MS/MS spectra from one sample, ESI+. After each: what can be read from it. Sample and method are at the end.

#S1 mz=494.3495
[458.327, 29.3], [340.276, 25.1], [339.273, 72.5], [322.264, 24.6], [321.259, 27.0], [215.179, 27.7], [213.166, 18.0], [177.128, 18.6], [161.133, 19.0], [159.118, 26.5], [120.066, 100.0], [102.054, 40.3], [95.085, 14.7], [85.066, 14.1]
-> [M+H]+ of C28H47NO6: Thr-DCA, CC(O)C(NC(=O)CCC(C)C1CCC2C3CCC4CC(O)CCC4(C)C3CC(O)C12C)C(=O)O, or an isomer much like it. Class: Steroids and steroid derivatives. Estimated probability 0.91. It comes off at 4.6 min.
Possible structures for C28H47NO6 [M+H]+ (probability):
Thr-DCA, CC(O)C(NC(=O)CCC(C)C1CCC2C3CCC4CC(O)CCC4(C)C3CC(O)C12C)C(=O)O, p=10%
CC(CCC(=O)NC(CCO)C(=O)O)C1CCC2C3CCC4CC(O)CCC4(C)C3CC(O)C12C (in silico), p=3%
other, p=87%
Annotated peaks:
85.066: C5H9O+
120.066: C4H10NO3+
159.118: C12H15+
161.133: C12H17+
177.128: C12H17O+
213.166: C16H21+
215.179: C16H23+
458.327: C28H44NO4+ (loss of 2 H2O)

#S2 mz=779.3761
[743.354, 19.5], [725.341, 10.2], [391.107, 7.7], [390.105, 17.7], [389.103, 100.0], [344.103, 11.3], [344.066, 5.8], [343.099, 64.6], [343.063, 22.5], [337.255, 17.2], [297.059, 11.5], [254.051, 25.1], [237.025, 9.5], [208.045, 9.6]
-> Not annotated. It comes off at 4.6 min.

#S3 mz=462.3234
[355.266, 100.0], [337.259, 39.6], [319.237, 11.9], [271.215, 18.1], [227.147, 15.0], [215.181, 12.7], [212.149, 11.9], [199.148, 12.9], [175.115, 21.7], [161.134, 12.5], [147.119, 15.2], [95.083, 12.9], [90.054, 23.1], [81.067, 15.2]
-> The ion is C27H44NO5+. Class: Steroids and steroid derivatives. Estimated probability 0.99. It comes off at 5.2 min.
Annotated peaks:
90.054: C3H8NO2+
147.119: C11H15+
161.134: C12H17+
199.148: C15H19+
215.181: C16H23+
355.266: C24H35O2+

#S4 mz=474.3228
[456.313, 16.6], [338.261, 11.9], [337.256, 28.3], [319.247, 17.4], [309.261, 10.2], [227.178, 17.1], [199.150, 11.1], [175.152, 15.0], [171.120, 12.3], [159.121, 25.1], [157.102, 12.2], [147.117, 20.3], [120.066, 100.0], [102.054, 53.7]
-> C28H44NO5+; most likely C28H47NO7 as [M+H-2H2O]+. No structure assigned. Class: Steroids and steroid derivatives. Estimated probability 0.91. It comes off at 4.4 min.
Possible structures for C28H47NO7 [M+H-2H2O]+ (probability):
Thr-bMCA, CC(O)C(NC(=O)CCC(C)C1CCC2C3C(O)C(O)C4CC(O)CCC4(C)C3CCC12C)C(=O)O (in silico), p=19%
other, p=81%
Annotated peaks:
120.066: C4H10NO3+
147.117: C11H15+
157.102: C12H13+
199.150: C15H19+
309.261: C23H33+
319.247: C17H35O5+
337.256: C24H33O+
456.313: C28H42NO4+ (loss of H2O)

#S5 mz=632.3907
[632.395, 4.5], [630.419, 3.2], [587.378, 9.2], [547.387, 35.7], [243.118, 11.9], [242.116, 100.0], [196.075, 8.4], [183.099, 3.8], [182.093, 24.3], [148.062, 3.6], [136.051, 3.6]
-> No confident match or formula. It comes off at 4.7 min.

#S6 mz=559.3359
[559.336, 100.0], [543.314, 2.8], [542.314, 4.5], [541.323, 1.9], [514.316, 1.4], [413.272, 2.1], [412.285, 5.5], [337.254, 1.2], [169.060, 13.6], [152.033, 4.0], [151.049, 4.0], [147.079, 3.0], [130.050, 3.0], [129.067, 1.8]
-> C29H48N2NaO7+; most likely C29H48N2O7 as [M+Na]+. No structure assigned. Class: Steroids and steroid derivatives. Estimated probability 0.88. It comes off at 4.1 min.
Annotated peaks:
130.050: C5H8NO3+
147.079: C8H12NaO+
151.049: C5H8N2NaO2+
152.033: C5H7NNaO3+
169.060: C5H10N2NaO3+
413.272: C26H37O4+
514.316: C28H45NNaO6+ (loss of CH3NO)
542.314: C29H45NNaO7+ (loss of NH3)
559.336: C29H48N2NaO7+ precursor

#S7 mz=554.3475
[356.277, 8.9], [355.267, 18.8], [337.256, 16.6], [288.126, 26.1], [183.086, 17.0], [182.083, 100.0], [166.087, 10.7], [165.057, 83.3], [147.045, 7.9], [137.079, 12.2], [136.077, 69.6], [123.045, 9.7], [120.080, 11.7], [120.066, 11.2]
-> The ion is C33H48NO6+. Class: Steroids and steroid derivatives. Estimated probability 1.00. It comes off at 5.3 min.
Annotated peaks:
120.066: C4H10NO3+
120.080: C8H10N+
123.045: C7H7O2+
136.077: C8H10NO+
147.045: C9H7O2+
165.057: C9H9O3+
166.087: C9H12NO2+
182.083: C9H12NO3+
288.126: C16H18NO4+
337.256: C24H33O+
355.267: C24H35O2+

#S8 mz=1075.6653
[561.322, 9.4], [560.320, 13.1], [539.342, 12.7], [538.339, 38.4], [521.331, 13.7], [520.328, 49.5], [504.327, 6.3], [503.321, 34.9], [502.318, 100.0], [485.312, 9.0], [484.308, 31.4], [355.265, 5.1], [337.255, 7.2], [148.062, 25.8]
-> The ion is C58H95N2O16+. Class: Steroids and steroid derivatives. Estimated probability 0.97. It comes off at 4.3 min.
Annotated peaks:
148.062: C5H10NO4+
337.255: C24H33O+
355.265: C24H35O2+
484.308: C29H42NO5+
502.318: C29H44NO6+

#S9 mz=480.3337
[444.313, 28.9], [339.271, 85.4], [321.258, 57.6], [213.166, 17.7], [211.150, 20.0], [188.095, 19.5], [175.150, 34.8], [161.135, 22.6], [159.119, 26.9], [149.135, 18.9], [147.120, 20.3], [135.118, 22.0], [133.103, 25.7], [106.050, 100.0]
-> C27H46NO6+; most likely C27H45NO6 as [M+H]+. No structure assigned. Class: Steroids and steroid derivatives. Estimated probability 0.96. It comes off at 4.4 min.
Annotated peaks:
106.050: C3H8NO3+
133.103: C10H13+
135.118: C10H15+
211.150: C16H19+
213.166: C16H21+
321.258: C24H33+
339.271: C24H35O+
444.313: C27H42NO4+ (loss of 2 H2O)

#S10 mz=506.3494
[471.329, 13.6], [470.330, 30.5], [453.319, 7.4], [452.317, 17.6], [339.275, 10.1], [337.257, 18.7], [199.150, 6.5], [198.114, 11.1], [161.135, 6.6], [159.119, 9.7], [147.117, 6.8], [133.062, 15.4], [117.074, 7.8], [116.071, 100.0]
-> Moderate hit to Pro-gMCA, CC(CCC(=O)N1CCCC1C(=O)O)C1CCC2C3C(O)C(O)C4CC(O)CCC4(C)C3CCC12C; C29H47NO6 as [M+H]+. The formula is firmer than the structure. It comes off at 4.9 min.
Annotated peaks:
116.071: C5H10NO2+
147.117: C11H15+
198.114: C10H16NO3+
199.150: C15H19+
452.317: C29H42NO3+ (loss of 3 H2O)
470.330: C29H44NO4+ (loss of 2 H2O)

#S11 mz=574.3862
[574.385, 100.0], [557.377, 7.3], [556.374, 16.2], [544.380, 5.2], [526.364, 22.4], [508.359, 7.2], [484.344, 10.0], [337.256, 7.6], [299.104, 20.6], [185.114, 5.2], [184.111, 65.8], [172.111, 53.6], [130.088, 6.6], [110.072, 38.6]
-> C32H52N3O6+; most likely C32H51N3O6 as [M+H]+. No structure assigned. Class: Steroids and steroid derivatives. Estimated probability 0.92. It comes off at 4.0 min.
Annotated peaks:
110.072: C5H8N3+
130.088: C6H12NO2+
299.104: C16H15N2O4+
337.256: C24H33O+
508.359: C31H46N3O3+ (loss of CH6O3)
526.364: C31H48N3O4+ (loss of CH4O2)
544.380: C31H50N3O5+ (loss of CH2O)
556.374: C32H50N3O5+ (loss of H2O)
574.385: C32H52N3O6+ precursor

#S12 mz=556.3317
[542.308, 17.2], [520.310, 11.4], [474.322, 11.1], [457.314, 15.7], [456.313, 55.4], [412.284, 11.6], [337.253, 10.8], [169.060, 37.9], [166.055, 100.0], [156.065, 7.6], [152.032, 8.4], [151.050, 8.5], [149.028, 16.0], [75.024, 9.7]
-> C29H50NO7S+; most likely C29H49NO7S as [M+H]+. No structure assigned. Class: Steroids and steroid derivatives. Estimated probability 0.94. It comes off at 4.1 min.
Possible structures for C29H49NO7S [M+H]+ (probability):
CC(CCC(=O)NC(CCS(C)=O)C(=O)O)C1CCC2C3C(O)C(O)C4CC(O)CCC4(C)C3CCC12C (in silico), p=18%
other, p=82%
Annotated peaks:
149.028: C5H9O3S+
156.065: C7H10NO3+
166.055: C5H12NO3S+
456.313: C28H42NO4+
474.322: C28H44NO5+ (loss of CH6O2S)
520.310: C29H46NO5S+ (loss of 2 H2O)

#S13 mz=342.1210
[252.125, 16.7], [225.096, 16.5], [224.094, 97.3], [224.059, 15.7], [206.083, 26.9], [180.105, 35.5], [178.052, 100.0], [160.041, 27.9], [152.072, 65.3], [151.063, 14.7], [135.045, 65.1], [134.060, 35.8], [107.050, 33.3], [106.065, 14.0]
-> C15H20NO8+; most likely C15H19NO8 as [M+H]+. No structure assigned. Estimated probability 0.93. It comes off at 3.7 min.
Annotated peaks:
106.065: C7H8N+
107.050: C7H7O+
134.060: C8H8NO+
135.045: C8H7O2+
152.072: C8H10NO2+
160.041: C9H6NO2+
178.052: C9H8NO3+
206.083: C11H12NO3+
224.094: C11H14NO4+
252.125: C13H18NO4+ (loss of C2H2O4)

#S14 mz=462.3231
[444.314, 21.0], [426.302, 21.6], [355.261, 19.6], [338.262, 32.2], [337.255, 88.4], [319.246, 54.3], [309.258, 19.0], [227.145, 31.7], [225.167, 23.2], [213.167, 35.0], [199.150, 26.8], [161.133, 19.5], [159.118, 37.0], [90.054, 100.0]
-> The ion is C27H44NO5+. Class: Steroids and steroid derivatives. Estimated probability 1.00. It comes off at 4.6 min.
Annotated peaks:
90.054: C3H8NO2+
159.118: C12H15+
161.133: C12H17+
199.150: C15H19+
213.167: C16H21+
227.145: C16H19O+
309.258: C23H33+
319.246: C24H31+
337.255: C24H33O+
426.302: C27H40NO3+ (loss of 2 H2O)
444.314: C27H42NO4+ (loss of H2O)

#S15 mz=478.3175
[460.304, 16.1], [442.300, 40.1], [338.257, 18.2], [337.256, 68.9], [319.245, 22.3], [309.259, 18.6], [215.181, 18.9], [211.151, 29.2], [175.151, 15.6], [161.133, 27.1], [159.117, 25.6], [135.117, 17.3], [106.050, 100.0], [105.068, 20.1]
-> The ion is C27H44NO6+. Class: Steroids and steroid derivatives. Estimated probability 1.00. It comes off at 4.2 min.
Annotated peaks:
106.050: C3H8NO3+
135.117: C10H15+
159.117: C12H15+
161.133: C12H17+
211.151: C16H19+
215.181: C16H23+
309.259: C23H33+
319.245: C24H31+
337.256: C24H33O+
442.300: C27H40NO4+ (loss of 2 H2O)

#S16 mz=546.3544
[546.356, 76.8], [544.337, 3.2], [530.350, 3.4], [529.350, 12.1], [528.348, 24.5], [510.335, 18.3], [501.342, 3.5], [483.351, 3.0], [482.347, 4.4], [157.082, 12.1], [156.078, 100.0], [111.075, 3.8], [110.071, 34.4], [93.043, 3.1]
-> The ion is C30H48N3O6+. Class: Steroids and steroid derivatives. Estimated probability 1.00. It comes off at 3.6 min.
Annotated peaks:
110.071: C5H8N3+
156.078: C6H10N3O2+
510.335: C30H44N3O4+ (loss of 2 H2O)
528.348: C30H46N3O5+ (loss of H2O)
546.356: C30H48N3O6+ precursor

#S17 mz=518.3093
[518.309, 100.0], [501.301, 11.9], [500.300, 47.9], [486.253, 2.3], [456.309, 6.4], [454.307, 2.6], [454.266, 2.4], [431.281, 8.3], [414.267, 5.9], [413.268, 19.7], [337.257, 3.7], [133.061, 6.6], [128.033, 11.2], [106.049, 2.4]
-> C27H45NNaO7+; most likely C27H45NO7 as [M+Na]+. No structure assigned. Class: Steroids and steroid derivatives. Estimated probability 0.97. It comes off at 4.2 min.
Annotated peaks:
128.033: C3H7NNaO3+
337.257: C24H33O+
456.309: C26H43NNaO4+ (loss of CH2O3)
500.300: C27H43NNaO6+ (loss of H2O)
518.309: C27H45NNaO7+ precursor

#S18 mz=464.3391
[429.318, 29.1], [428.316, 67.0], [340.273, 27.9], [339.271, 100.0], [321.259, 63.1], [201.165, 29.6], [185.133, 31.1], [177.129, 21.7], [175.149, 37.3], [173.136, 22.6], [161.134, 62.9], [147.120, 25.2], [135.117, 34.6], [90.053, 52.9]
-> C27H46NO5+; most likely C27H45NO5 as [M+H]+. No structure assigned. Class: Steroids and steroid derivatives. Estimated probability 0.92. It comes off at 4.9 min.
Annotated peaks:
135.117: C10H15+
161.134: C12H17+
175.149: C13H19+
177.129: C12H17O+
185.133: C14H17+
201.165: C15H21+
321.259: C24H33+
339.271: C24H35O+
428.316: C27H42NO3+ (loss of 2 H2O)

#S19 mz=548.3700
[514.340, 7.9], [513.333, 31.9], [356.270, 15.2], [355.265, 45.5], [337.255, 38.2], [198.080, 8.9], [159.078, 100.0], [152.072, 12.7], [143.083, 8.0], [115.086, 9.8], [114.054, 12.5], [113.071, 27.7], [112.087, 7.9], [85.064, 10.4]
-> The ion is C30H50N3O6+. Class: Steroids and steroid derivatives. Estimated probability 0.97. It comes off at 4.5 min.
Annotated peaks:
85.064: C5H9O+
112.087: C5H10N3+
113.071: C5H9N2O+
114.054: C5H8NO2+
115.086: C5H11N2O+
143.083: C6H11N2O2+
152.072: C8H10NO2+
159.078: C6H11N2O3+
337.255: C24H33O+
355.265: C24H35O2+
513.333: C30H45N2O5+ (loss of H2O + NH3)

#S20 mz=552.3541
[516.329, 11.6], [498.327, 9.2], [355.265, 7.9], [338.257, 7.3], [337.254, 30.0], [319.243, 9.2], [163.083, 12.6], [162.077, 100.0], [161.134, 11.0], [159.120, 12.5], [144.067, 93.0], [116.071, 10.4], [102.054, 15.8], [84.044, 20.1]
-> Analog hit: Glu-aMCA | CC(CCC(=O)NC(CCC(=O)O)C(=O)O)C1CCC2C3C(O)C(O)C4CC(O)CCC4(C)C3CCC12C | [M+H]+ | delta +14.0157 | +CH2. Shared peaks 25, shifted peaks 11. Likely C30H49NO8, observed as [M+H]+. Reads as one more CH2 (methylated form or homolog). Treat the relationship as a lead only. It comes off at 4.7 min.
Annotated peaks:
84.044: C4H6NO+
116.071: C5H10NO2+
144.067: C6H10NO3+
161.134: C12H17+
162.077: C6H12NO4+
355.265: C24H35O2+
498.327: C30H44NO5+ (loss of 3 H2O)

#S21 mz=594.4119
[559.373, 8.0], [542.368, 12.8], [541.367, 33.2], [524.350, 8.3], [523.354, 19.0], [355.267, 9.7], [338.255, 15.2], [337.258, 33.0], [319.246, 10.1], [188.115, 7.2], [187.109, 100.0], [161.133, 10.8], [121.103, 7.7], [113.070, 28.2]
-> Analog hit: Citrulline-gMCA | CC(CCC(=O)NC(CCCNC(N)=O)C(=O)O)C1CCC2C3C(O)C(O)C4CC(O)CCC4(C)C3CCC12C | [M+H]+ | delta +28.0313 | +C2H4. (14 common, 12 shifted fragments) So [M+H]+ of C32H55N3O7. Treat the relationship as a lead only. It comes off at 4.6 min.
Annotated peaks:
113.070: C5H9N2O+
161.133: C12H17+
187.109: C8H15N2O3+
319.246: C24H31+
337.258: C17H37O6+
338.255: C16H36NO6+
355.267: C24H35O2+
523.354: C32H47N2O4+ (loss of H9NO3)
541.367: C32H49N2O5+ (loss of 2 H2O + NH3)

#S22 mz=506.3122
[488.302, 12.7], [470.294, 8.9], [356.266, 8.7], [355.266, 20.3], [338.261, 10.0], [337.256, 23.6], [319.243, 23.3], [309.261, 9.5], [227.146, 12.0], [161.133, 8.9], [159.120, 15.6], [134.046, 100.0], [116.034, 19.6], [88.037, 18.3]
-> The ion is C28H44NO7+. Class: Steroids and steroid derivatives. Estimated probability 0.99. It comes off at 4.3 min.
Annotated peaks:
116.034: C4H6NO3+
134.046: C4H8NO4+
161.133: C12H17+
227.146: C16H19O+
309.261: C23H33+
337.256: C24H33O+
355.266: C24H35O2+
470.294: C28H40NO5+ (loss of 2 H2O)
488.302: C28H42NO6+ (loss of H2O)

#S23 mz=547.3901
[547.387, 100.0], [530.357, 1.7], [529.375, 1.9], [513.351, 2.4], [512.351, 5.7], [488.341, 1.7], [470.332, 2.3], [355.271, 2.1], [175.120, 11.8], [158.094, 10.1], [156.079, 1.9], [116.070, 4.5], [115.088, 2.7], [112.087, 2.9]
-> The ion is C30H51N4O5+. Class: Steroids and steroid derivatives. Estimated probability 0.97. It comes off at 4.0 min.
Annotated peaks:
112.087: C5H10N3+
115.088: C5H11N2O+
116.070: C5H10NO2+
175.120: C6H15N4O2+
355.271: C18H35N4O3+
470.332: C29H44NO4+ (loss of CH7N3O)
488.341: C29H46NO5+ (loss of CH5N3)
512.351: C30H46N3O4+ (loss of H2O + NH3)
529.375: C30H49N4O4+ (loss of H2O)
530.357: C30H48N3O5+ (loss of NH3)
547.387: C30H51N4O5+ precursor

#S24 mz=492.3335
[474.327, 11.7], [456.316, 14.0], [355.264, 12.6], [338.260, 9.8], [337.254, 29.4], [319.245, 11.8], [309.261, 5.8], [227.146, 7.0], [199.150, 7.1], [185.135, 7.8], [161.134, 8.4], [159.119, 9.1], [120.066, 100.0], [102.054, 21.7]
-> The ion is C28H46NO6+. Class: Steroids and steroid derivatives. Estimated probability 1.00. It comes off at 4.4 min.
Annotated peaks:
102.054: C4H8NO2+
120.066: C4H10NO3+
159.119: C12H15+
161.134: C12H17+
199.150: C15H19+
227.146: C16H19O+
309.261: C23H33+
355.264: C24H35O2+
456.316: C28H42NO4+ (loss of 2 H2O)
474.327: C28H44NO5+ (loss of H2O)

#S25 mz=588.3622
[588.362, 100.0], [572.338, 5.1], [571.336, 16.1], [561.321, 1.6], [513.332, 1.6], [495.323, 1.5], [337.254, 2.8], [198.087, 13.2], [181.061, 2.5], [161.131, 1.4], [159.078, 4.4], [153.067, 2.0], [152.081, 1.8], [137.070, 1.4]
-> C30H51N3NaO7+; most likely C30H51N3O7 as [M+Na]+. No structure assigned. Class: Steroids and steroid derivatives. Estimated probability 0.96. It comes off at 4.1 min.
Annotated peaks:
137.070: C5H10N2NaO+
153.067: C7H9N2O2+
181.061: C8H9N2O3+
198.087: C6H13N3NaO3+
513.332: C28H46N2NaO5+ (loss of C2H5NO2)
571.336: C30H48N2NaO7+ (loss of NH3)
588.362: C30H51N3NaO7+ precursor

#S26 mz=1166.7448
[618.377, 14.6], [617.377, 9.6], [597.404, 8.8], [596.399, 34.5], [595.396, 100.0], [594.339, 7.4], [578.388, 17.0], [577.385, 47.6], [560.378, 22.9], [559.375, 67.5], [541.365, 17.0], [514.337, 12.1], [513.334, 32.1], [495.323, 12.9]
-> Unknown. It comes off at 4.8 min.

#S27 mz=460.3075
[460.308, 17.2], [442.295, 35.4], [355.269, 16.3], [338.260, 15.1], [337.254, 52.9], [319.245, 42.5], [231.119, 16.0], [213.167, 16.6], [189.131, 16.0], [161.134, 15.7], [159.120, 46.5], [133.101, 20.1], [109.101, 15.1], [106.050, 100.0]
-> The ion is C27H42NO5+. Class: Steroids and steroid derivatives. Estimated probability 1.00. It comes off at 4.2 min.
Annotated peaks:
106.050: C3H8NO3+
109.101: C8H13+
133.101: C10H13+
161.134: C12H17+
231.119: C18H15+
319.245: C24H31+
337.254: C24H33O+
442.295: C27H40NO4+ (loss of H2O)
460.308: C27H42NO5+ precursor

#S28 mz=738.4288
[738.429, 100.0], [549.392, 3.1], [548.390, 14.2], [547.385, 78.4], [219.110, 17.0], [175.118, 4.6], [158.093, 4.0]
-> Unknown. It comes off at 3.9 min.

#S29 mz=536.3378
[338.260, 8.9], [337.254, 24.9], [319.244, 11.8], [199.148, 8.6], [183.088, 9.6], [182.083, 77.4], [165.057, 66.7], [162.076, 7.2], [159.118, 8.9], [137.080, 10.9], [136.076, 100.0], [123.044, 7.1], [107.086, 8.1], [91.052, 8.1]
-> The ion is C33H46NO5+. Class: Steroids and steroid derivatives. Estimated probability 0.98. It comes off at 4.8 min.
Annotated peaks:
107.086: C8H11+
123.044: C7H7O2+
136.076: C8H10NO+
159.118: C12H15+
162.076: C6H12NO4+
182.083: C9H12NO3+
199.148: C15H19+
319.244: C24H31+
337.254: C24H33O+

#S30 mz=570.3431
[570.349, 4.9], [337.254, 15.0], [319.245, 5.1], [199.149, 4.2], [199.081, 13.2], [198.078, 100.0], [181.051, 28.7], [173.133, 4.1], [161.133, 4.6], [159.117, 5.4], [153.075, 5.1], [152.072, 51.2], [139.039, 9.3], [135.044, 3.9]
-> The ion is C33H48NO7+. Class: Steroids and steroid derivatives. Estimated probability 0.99. It comes off at 4.5 min.
Annotated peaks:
139.039: C7H7O3+
152.072: C8H10NO2+
159.117: C12H15+
161.133: C12H17+
173.133: C13H17+
181.051: C9H9O4+
198.078: C9H12NO4+
199.149: C15H19+
319.245: C24H31+
337.254: C24H33O+
570.349: C33H48NO7+ precursor

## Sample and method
MS platform: maXis
Sample metadata: method: maXis Q-ToF LC-MS/MS; material: synthetic conjugated bile acid mixture (bile acids CA, CDCA, DCA, HDCA, UDCA, muricholic acids with amino acids); run type: standard
Study: Synthetic Conjugated Bile Acid Mixtures qtof
